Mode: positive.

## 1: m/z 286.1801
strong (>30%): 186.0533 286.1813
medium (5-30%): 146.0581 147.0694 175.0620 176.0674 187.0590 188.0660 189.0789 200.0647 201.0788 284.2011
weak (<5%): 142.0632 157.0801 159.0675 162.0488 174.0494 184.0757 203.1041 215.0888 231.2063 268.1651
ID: Ion C18H24NO2+, likely [M+H]+ of C18H23NO2; structure open. Likely class: Quinolines and derivatives. Confidence 0.92. Retention 8.4 min.
Fragment ions: 286.1813: precursor; 186.0533: C11H8NO2+; 184.0757: C12H10NO+; 146.0581: C9H8NO+; 142.0632: C10H8N+
Structure candidates for C18H23NO2 [M+H]+, most likely first: 0.31 1-hydroxy-2-(non-1-en-1-yl)quinolin-4-one, CCCCCCCC=Cc1cc(=O)c2ccccc2n1O; 0.12 CCCCCCCC=Cc1[nH]c2ccccc2c(=O)c1O (in silico); 0.57 not listed

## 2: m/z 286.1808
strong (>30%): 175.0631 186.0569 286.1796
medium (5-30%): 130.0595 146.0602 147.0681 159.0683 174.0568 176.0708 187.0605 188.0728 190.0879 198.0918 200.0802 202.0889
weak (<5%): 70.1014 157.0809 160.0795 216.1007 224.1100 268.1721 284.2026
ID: Ion C18H24NO2+, likely [M+H]+ of C18H23NO2; structure open. Likely class: Quinolines and derivatives. Confidence 0.93. Retention 7.6 min.
Fragment ions: 286.1796: precursor; 268.1721: C18H22NO+ loss of H2O; 198.0918: C13H12NO+ loss of C5H12O; 190.0879: C11H12NO2+ loss of C7H12; 186.0569: C11H8NO2+; 176.0708: C10H10NO2+; 174.0568: C10H8NO2+; 146.0602: C9H8NO+
Structure candidates for C18H23NO2 [M+H]+, most likely first: 0.30 1-hydroxy-2-(non-1-en-1-yl)quinolin-4-one, CCCCCCCC=Cc1cc(=O)c2ccccc2n1O; 0.12 CCCCCCCC=Cc1[nH]c2ccccc2c(=O)c1O (in silico); 0.58 not listed

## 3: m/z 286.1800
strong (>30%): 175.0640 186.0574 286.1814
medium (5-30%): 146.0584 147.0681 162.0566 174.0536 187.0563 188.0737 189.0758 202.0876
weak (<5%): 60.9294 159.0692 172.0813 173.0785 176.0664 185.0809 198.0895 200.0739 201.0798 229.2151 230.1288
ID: Ion C18H24NO2+, likely [M+H]+ of C18H23NO2; structure open. Likely class: Quinolines and derivatives. Confidence 0.93. Retention 7.2 min.
Fragment ions: 202.0876: C12H12NO2+ loss of C6H12; 198.0895: C13H12NO+ loss of C5H12O; 174.0536: C10H8NO2+; 162.0566: C9H8NO2+; 146.0584: C9H8NO+
Structure candidates for C18H23NO2 [M+H]+, most likely first: 0.30 1-hydroxy-2-(non-1-en-1-yl)quinolin-4-one, CCCCCCCC=Cc1cc(=O)c2ccccc2n1O; 0.12 CCCCCCCC=Cc1[nH]c2ccccc2c(=O)c1O (in silico); 0.58 not listed

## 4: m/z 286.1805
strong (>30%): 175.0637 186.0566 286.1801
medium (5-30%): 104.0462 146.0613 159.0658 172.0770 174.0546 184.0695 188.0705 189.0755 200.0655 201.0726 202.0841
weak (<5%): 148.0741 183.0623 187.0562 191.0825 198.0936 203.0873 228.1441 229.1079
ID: Ion C18H24NO2+, likely [M+H]+ of C18H23NO2; structure open. Likely class: Quinolines and derivatives. Confidence 0.93. Retention 7.8 min.
Fragment ions: 286.1801: precursor; 202.0841: C12H12NO2+ loss of C6H12; 198.0936: C13H12NO+ loss of C5H12O; 188.0705: C11H10NO2+ loss of C7H14; 186.0566: C11H8NO2+; 174.0546: C10H8NO2+; 172.0770: C11H10NO+; 148.0741: C9H10NO+; 146.0613: C9H8NO+
Structure candidates for C18H23NO2 [M+H]+, most likely first: 0.30 1-hydroxy-2-(non-1-en-1-yl)quinolin-4-one, CCCCCCCC=Cc1cc(=O)c2ccccc2n1O; 0.12 CCCCCCCC=Cc1[nH]c2ccccc2c(=O)c1O (in silico); 0.58 not listed

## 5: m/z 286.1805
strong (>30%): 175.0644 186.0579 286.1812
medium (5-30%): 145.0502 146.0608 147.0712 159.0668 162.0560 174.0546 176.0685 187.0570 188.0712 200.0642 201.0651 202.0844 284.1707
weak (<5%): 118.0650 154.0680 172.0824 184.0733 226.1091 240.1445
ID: Ion C18H24NO2+, likely [M+H]+ of C18H23NO2; structure open. Likely class: Quinolines and derivatives. Confidence 0.92. Retention 7.9 min.
Fragment ions: 286.1812: precursor; 202.0844: C12H12NO2+ loss of C6H12; 188.0712: C11H10NO2+ loss of C7H14; 174.0546: C10H8NO2+; 162.0560: C9H8NO2+; 146.0608: C9H8NO+; 118.0650: C8H8N+
Structure candidates for C18H23NO2 [M+H]+, most likely first: 0.30 1-hydroxy-2-(non-1-en-1-yl)quinolin-4-one, CCCCCCCC=Cc1cc(=O)c2ccccc2n1O; 0.12 CCCCCCCC=Cc1[nH]c2ccccc2c(=O)c1O (in silico); 0.58 not listed

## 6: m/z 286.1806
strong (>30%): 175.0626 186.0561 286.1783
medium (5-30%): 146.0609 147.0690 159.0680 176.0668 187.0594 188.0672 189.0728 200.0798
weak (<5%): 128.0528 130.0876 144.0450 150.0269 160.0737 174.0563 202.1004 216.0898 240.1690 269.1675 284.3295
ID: Ion C18H24NO2+, likely [M+H]+ of C18H23NO2; structure open. Likely class: Quinolines and derivatives. Confidence 0.92. Retention 8.0 min.
Fragment ions: 286.1783: precursor; 186.0561: C11H8NO2+; 146.0609: C9H8NO+
Structure candidates for C18H23NO2 [M+H]+, most likely first: 0.30 1-hydroxy-2-(non-1-en-1-yl)quinolin-4-one, CCCCCCCC=Cc1cc(=O)c2ccccc2n1O; 0.07 CCCCCCCC=Cc1[nH]c2ccccc2c(=O)c1O (in silico); 0.63 not listed

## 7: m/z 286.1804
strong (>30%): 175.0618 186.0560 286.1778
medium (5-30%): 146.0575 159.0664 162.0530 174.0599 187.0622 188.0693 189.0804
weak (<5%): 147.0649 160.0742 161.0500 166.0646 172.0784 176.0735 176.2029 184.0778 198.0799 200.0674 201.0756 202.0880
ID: Ion C18H24NO2+, likely [M+H]+ of C18H23NO2; structure open. Likely class: Quinolines and derivatives. Confidence 0.94. Retention 8.2 min.
Fragment ions: 286.1778: precursor; 202.0880: C12H12NO2+ loss of C6H12; 188.0693: C11H10NO2+ loss of C7H14; 186.0560: C11H8NO2+; 184.0778: C12H10NO+; 162.0530: C9H8NO2+; 160.0742: C10H10NO+
Structure candidates for C18H23NO2 [M+H]+, most likely first: 0.30 1-hydroxy-2-(non-1-en-1-yl)quinolin-4-one, CCCCCCCC=Cc1cc(=O)c2ccccc2n1O; 0.12 CCCCCCCC=Cc1[nH]c2ccccc2c(=O)c1O (in silico); 0.58 not listed

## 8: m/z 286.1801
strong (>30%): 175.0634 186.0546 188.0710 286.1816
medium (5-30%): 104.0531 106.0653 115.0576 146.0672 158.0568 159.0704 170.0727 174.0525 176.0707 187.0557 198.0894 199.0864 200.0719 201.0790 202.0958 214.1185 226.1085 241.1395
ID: The ion is C18H24NO2+. Confidence 0.91. Retention 7.2 min.
Fragment ions: 286.1816: precursor; 200.0719: C12H10NO2+ loss of C6H14; 198.0894: C13H12NO+ loss of C5H12O; 188.0710: C11H10NO2+ loss of C7H14; 186.0546: C11H8NO2+; 176.0707: C10H10NO2+; 106.0653: C7H8N+
Structure candidates for C18H23NO2 [M+H]+, most likely first: 0.14 1-hydroxy-2-(non-1-en-1-yl)quinolin-4-one, CCCCCCCC=Cc1cc(=O)c2ccccc2n1O; 0.86 not listed

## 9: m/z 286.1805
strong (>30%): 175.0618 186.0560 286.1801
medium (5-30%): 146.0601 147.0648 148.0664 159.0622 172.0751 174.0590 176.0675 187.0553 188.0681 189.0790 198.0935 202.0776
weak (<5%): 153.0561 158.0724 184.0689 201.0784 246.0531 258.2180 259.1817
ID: Ion C18H24NO2+, likely [M+H]+ of C18H23NO2; structure open. Likely class: Quinolines and derivatives. Confidence 0.95. Retention 7.7 min.
Fragment ions: 286.1801: precursor; 198.0935: C13H12NO+ loss of C5H12O; 186.0560: C11H8NO2+; 172.0751: C11H10NO+; 146.0601: C9H8NO+
Structure candidates for C18H23NO2 [M+H]+, most likely first: 0.30 1-hydroxy-2-(non-1-en-1-yl)quinolin-4-one, CCCCCCCC=Cc1cc(=O)c2ccccc2n1O; 0.08 CCCCCCCC=Cc1[nH]c2ccccc2c(=O)c1O (in silico); 0.62 not listed

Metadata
Sample origin: Pseudomonas aeruginosa
Acquired on: microTOF LC
Strain: PA14
Genotype: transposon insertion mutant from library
Extract: ethyl acetate/methanol
Study: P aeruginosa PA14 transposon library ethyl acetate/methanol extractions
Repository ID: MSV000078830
